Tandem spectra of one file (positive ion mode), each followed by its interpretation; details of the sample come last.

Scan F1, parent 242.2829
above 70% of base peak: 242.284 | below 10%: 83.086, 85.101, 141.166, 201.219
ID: Ion formula C16H36N+; adduct and structure open. RT 7.5 min.
Annotated peaks: m/z 83.086 C6H11+ | m/z 85.101 C6H13+ | m/z 242.284 C16H36N+ precursor

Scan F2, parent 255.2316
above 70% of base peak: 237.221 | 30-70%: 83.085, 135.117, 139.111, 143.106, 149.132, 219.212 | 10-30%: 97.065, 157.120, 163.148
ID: Ion formula C16H31O2+; adduct and structure open. RT 5.8 min.
Annotated peaks: m/z 83.085 C6H11+ | m/z 97.065 C6H9O+ | m/z 135.117 C10H15+ | m/z 139.111 C9H15O+ | m/z 143.106 C8H15O2+ | m/z 237.221 C16H29O+

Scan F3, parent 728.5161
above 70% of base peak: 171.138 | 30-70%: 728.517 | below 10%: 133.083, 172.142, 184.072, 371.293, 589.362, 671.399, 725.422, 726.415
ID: Likely formula C36H70O13 ([M+NH4]+, ion C36H74NO13+). RT 7.0 min.
Structure candidates for C36H70O13 [M+NH4]+, most likely first: CCCCCCCC(=O)OCCOCCOCCOCCOCCOCCOCCOCCOCCOCCOC(=O)CCCCCCC: 0.45 | CCCCCCCC(=O)OCCOCCOCCOCCOCCOCCOCCOCCOCCOCCOC(=O)C(CC)CCCC: 0.15 | CCCCC(CC)C(=O)OCCOCCOCCOCCOCCOCCOCCOCCOCCOCCOC(=O)C(CC)CCCC: 0.04 | other: 0.36
Annotated peaks: m/z 171.138 C10H19O2+ | m/z 728.517 C36H74NO13+ precursor

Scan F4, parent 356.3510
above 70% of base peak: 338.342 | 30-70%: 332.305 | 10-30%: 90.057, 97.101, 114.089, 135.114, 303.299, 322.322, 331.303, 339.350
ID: Ion formula C22H46NO2+; adduct and structure open. RT 7.1 min.
Annotated peaks: m/z 97.101 C7H13+ | m/z 338.342 C22H44NO+

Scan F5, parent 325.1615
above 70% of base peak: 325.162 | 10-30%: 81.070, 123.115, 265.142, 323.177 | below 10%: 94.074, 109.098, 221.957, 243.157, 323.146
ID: Likely formula C15H26O6 ([M+Na]+, ion C15H26NaO6+). RT 5.0 min.
Structure candidates for C15H26O6 [M+Na]+, most likely first: 2,2-bis(acetyloxymethyl)heptyl acetate, CCCCCC(COC(C)=O)(COC(C)=O)COC(C)=O: 0.08 | (3,6-diacetyloxy-2,4-dimethylheptyl) acetate, CC(=O)OCC(C)C(OC(C)=O)C(C)CC(C)OC(C)=O: 0.08 | other: 0.84
Annotated peaks: m/z 81.070 C6H9+ | m/z 243.157 C11H24NaO4+ | m/z 265.142 C13H22NaO4+ | m/z 325.162 C15H26NaO6+ precursor

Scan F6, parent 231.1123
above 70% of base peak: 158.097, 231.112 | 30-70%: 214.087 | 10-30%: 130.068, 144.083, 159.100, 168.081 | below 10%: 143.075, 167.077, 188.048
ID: Likely formula C13H14N2O2 ([M+H]+, ion C13H15N2O2+). RT 2.2 min.
Structure candidates for C13H14N2O2 [M+H]+, most likely first: Tetrahydroharman-3-carboxylic acid, CC1NC(C(=O)O)Cc2c1[nH]c1ccccc21: 0.21 | other: 0.79
Annotated peaks: m/z 158.097 C11H12N+ | m/z 168.081 C12H10N+ | m/z 214.087 C13H12NO2+ | m/z 231.112 C13H15N2O2+ precursor

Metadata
Species: Homo sapiens
Instrument: maXis impact HD
Study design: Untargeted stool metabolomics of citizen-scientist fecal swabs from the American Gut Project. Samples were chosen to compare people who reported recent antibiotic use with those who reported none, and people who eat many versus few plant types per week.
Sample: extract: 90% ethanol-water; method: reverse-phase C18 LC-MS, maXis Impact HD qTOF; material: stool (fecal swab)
Dataset: American Gut Phase 1 - Metabolomics
